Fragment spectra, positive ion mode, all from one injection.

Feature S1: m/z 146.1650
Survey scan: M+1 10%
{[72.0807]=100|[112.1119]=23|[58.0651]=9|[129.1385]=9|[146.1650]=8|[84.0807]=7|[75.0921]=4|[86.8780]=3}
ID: C7H19N3, seen as [M+H]+. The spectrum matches spermidine, C(CCCN)NCCCN (MSI level 2). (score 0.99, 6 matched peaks). tR 7.8 min. CE 50.
Peak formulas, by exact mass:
  58.0651 C3H8N+
  72.0807 C4H10N+ from *CCCCN
  75.0921 C3H11N2+
  129.1385 C7H17N2+
  146.1650 C7H20N3+ precursor

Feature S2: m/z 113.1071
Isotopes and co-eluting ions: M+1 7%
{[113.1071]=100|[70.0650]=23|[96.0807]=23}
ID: The ion is C6H13N2+. tR 7.8 min. CE 50.
Ranked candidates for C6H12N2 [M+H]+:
  2,4,5-trimethyl-2,3-dihydro-1H-imidazole, CC1=C(C)NC(C)N1 (0.06)
  5,6-dimethyl-1,2,3,6-tetrahydropyrazine, CC1=NCCNC1C (0.06)
  1,2,3,6,7,8-hexahydro-1,4-diazocine, C1=NCCNCCC1 (0.06)
  1-[(2R)-pyrrolidin-2-yl]ethanimine, CC(=N)C1CCCN1 (0.03)
  something else (0.79)
Peak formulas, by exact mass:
  70.0650 C4H8N+
  96.0807 C6H10N+
  113.1071 C6H13N2+ precursor

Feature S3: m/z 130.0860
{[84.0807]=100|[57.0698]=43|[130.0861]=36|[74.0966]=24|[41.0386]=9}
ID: Likely formula C6H11NO2 ([M+H]+, ion C6H12NO2+). tR 7.9 min. CE 50.
Ranked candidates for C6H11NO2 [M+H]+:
  Pipecolic acid, O=C(O)C1CCCCN1 (0.21)
  2-imino-4-methylpentanoic acid, CC(C)CC(=N)C(=O)O (0.03)
  something else (0.76)
Peak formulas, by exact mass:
  41.0386 C3H5+
  57.0698 C4H9+
  74.0966 C4H12N+
  84.0807 C5H10N+
  130.0861 C6H12NO2+ precursor

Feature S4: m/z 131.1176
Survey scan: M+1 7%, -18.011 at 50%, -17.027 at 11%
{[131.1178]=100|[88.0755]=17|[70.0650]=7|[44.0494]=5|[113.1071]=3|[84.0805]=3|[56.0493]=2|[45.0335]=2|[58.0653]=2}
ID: Tentative: 1-Piperazineethanol (C6H14N2O, [M+H]+), OCCN1CCNCC1, or a close isomer. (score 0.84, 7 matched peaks). tR 7.8 min. CE 50.
Peak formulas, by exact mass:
  44.0494 C2H6N+
  56.0493 C3H6N+
  58.0653 C3H8N+
  70.0650 C4H8N+
  84.0805 C5H10N+
  88.0755 C4H10NO+
  113.1071 C6H13N2+
  131.1178 C6H15N2O+ precursor

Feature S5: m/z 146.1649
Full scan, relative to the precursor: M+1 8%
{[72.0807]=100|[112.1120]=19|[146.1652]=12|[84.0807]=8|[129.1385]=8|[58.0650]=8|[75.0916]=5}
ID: C7H19N3, seen as [M+H]+. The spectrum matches spermidine, NCCCCNCCCN (MSI level 2). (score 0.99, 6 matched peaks). tR 7.9 min. CE 50.
Peak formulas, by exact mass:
  58.0650 C3H8N+
  72.0807 C4H10N+ from *CCCCN
  75.0916 C3H11N2+
  129.1385 C7H17N2+
  146.1652 C7H20N3+ precursor

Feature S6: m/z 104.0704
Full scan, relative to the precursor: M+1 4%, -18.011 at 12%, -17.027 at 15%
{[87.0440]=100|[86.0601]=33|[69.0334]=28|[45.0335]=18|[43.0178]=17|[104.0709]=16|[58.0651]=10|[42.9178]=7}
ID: [M+H]+ of gamma-Aminobutyric acid (C4H9NO2); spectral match. NCCCC(=O)O No standard was run, so an isomer is possible. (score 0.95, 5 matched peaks). tR 7.9 min. CE 50.
Peak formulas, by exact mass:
  43.0178 C2H3O+
  45.0335 C2H5O+
  58.0651 C3H8N+
  69.0334 C4H5O+
  86.0601 C4H8NO+
  87.0440 C4H7O2+
  104.0709 C4H10NO2+ precursor

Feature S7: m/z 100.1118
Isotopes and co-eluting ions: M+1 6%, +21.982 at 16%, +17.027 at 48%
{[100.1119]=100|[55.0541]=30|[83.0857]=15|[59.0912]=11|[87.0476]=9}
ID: The ion is C6H14N+. tR 7.9 min. CE 50.
Peak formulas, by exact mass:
  55.0541 C4H7+
  83.0857 C6H11+
  100.1119 C6H14N+ precursor

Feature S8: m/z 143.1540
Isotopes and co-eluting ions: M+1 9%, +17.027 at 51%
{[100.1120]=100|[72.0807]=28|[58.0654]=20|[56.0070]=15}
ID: The ion is C8H19N2+. tR 7.9 min. CE 50.
Peak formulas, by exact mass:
  58.0654 C3H8N+
  72.0807 C4H10N+
  100.1120 C6H14N+

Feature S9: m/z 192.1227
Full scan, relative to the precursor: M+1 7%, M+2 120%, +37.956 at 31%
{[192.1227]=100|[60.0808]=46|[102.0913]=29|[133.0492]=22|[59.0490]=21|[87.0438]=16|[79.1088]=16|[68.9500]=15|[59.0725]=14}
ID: The ion is C8H18NO4+. tR 7.8 min. CE 50.
Peak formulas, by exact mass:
  59.0490 C3H7O+
  60.0808 C3H10N+
  87.0438 C4H7O2+
  102.0913 C5H12NO+
  133.0492 C5H9O4+
  192.1227 C8H18NO4+ precursor

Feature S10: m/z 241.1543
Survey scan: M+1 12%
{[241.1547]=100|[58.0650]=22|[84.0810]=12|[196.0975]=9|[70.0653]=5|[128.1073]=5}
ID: The ion is C12H21N2O3+. Class: Carboxylic acids and derivatives. tR 7.9 min. CE 50.
Ranked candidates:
  N,N-dimethyl-prolyl-proline, C[N+]1(C)CCCC1C(=O)N1CCCC1C(=O)O as [M]+ (0.30)
  CN(C)CCC=CC(=O)N1CCCC1C(=O)O as [M+H]+ (in silico) (0.03)
  something else (0.67)
Peak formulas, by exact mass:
  58.0650 C3H8N+
  70.0653 C4H8N+
  84.0810 C5H10N+
  128.1073 C7H14NO+
  196.0975 C10H14NO3+
  241.1547 C12H21N2O3+ precursor

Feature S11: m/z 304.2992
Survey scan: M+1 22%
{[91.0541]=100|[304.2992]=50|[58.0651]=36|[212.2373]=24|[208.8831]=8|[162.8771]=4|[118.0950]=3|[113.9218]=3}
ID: The ion is C21H38N+. tR 7.8 min. CE 50.
Peak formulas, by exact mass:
  58.0651 C3H8N+
  91.0541 C7H7+
  212.2373 C14H30N+
  304.2992 C21H38N+ precursor

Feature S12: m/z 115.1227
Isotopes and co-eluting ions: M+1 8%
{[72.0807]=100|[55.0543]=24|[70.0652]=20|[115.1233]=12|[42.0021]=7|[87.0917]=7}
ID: Likely formula C6H14N2 ([M+H]+, ion C6H15N2+). tR 7.8 min. CE 50.
Ranked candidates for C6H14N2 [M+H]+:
  2,4,5-trimethylimidazolidine, CC1NC(C)C(C)N1 (0.05)
  2-methyl-1,3-diazepane, CC1NCCCCN1 (0.04)
  N'-ethenylbutane-1,4-diamine, C=CNCCCCN (0.04)
  2-(aziridin-1-yl)-2-methylpropan-1-amine, CC(C)(CN)N1CC1 (0.03)
  something else (0.84)
Peak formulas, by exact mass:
  55.0543 C4H7+
  70.0652 C4H8N+
  72.0807 C4H10N+
  87.0917 C4H11N2+
  115.1233 C6H15N2+ precursor

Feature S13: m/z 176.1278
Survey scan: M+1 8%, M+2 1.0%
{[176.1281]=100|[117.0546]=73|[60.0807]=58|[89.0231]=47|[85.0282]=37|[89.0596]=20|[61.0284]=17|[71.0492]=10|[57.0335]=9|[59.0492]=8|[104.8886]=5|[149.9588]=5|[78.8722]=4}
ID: The ion is C8H18NO3+. tR 7.8 min. CE 50.
Peak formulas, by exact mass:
  57.0335 C3H5O+
  59.0492 C3H7O+
  60.0807 C3H10N+
  61.0284 C2H5O2+
  71.0492 C4H7O+
  85.0282 C4H5O2+
  89.0231 C3H5O3+
  89.0596 C4H9O2+
  117.0546 C5H9O3+
  176.1281 C8H18NO3+ precursor

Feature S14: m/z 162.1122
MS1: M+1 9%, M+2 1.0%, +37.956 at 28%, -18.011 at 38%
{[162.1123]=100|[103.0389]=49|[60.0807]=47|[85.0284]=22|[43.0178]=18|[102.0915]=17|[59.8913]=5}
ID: The ion is C7H16NO3+. tR 7.8 min. CE 50.
Peak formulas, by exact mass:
  43.0178 C2H3O+
  60.0807 C3H10N+
  85.0284 C4H5O2+
  102.0915 C5H12NO+
  103.0389 C4H7O3+
  162.1123 C7H16NO3+ precursor

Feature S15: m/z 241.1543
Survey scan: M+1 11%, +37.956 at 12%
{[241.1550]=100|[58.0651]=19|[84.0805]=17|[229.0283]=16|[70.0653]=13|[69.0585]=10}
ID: The ion is C12H21N2O3+. tR 7.8 min. CE 50.
Peak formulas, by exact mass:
  58.0651 C3H8N+
  70.0653 C4H8N+
  84.0805 C5H10N+
  241.1550 C12H21N2O3+ precursor

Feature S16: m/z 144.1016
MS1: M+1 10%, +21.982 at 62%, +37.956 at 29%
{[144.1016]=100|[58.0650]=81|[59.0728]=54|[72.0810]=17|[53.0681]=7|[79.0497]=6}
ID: The ion is C7H14NO2+. tR 7.8 min. CE 50.
Ranked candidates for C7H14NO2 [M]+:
  trimethyl-(2-oxooxolan-3-yl)azanium, C[N+](C)(C)C1CCOC1=O (0.15)
  4-(trimethylammonio)but-2-enoate, C[N+](C)(C)CC=CC(=O)O (0.07)
  something else (0.78)
Peak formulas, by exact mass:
  58.0650 C3H8N+
  72.0810 C4H10N+
  144.1016 C7H14NO2+ precursor

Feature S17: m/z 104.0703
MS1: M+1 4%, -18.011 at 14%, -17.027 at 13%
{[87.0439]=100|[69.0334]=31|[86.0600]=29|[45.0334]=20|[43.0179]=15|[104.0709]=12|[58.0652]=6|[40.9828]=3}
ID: gamma-Aminobutyric acid, C4H9NO2, [M+H]+, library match (level 2). SMILES NCCCC(=O)O. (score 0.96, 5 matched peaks). tR 7.8 min. CE 50.
Peak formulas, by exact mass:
  43.0179 C2H3O+
  45.0334 C2H5O+
  58.0652 C3H8N+
  69.0334 C4H5O+
  86.0600 C4H8NO+
  87.0439 C4H7O2+
  104.0709 C4H10NO2+ precursor

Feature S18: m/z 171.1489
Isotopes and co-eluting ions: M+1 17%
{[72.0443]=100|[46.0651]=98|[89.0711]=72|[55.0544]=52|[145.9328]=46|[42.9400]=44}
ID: Likely formula C9H18N2O ([M+H]+, ion C9H19N2O+). tR 7.8 min. CE 50.
Ranked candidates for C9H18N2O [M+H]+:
  3-Cyclohexyl-1,1-dimethylurea, CN(C)C(=O)NC1CCCCC1 (0.30)
  something else (0.70)
Peak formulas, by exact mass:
  46.0651 C2H8N+
  55.0544 C4H7+
  72.0443 C3H6NO+
  89.0711 C3H9N2O+

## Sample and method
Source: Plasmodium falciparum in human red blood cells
Acquired on: Thermo Orbitrap Exploris 240
Health: infected
Strain: PfD7-GFP
Treatment: vehicle (DMSO)
Time: 12 h
Material: red blood cells
This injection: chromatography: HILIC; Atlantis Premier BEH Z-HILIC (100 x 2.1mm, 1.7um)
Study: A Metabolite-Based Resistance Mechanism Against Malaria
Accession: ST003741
